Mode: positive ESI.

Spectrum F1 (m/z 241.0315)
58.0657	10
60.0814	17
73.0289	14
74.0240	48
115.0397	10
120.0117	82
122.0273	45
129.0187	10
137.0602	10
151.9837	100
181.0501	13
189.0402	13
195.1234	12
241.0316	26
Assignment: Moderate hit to Cystine, C(N)(CSSCC(N)C(=O)O)C(=O)O; C6H12N2O4S2 as [M+H]+. The formula is firmer than the structure. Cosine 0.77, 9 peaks. Retention 20 s.
Assigned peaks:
- m/z 241.0316 precursor
- m/z 151.9837 C3H6NO2S2+ (C3H7NO2 lost)
- m/z 122.0273 C3H8NO2S+
- m/z 120.0117 C3H6NO2S+
- m/z 74.0240 C2H4NO2+
- m/z 73.0289 C3H5O2+

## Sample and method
Species: Homo sapiens
Acquired on: Q Exactive
Material: serum
Title: U19 T1000 Serum Untargeted Metabolomics
Accession: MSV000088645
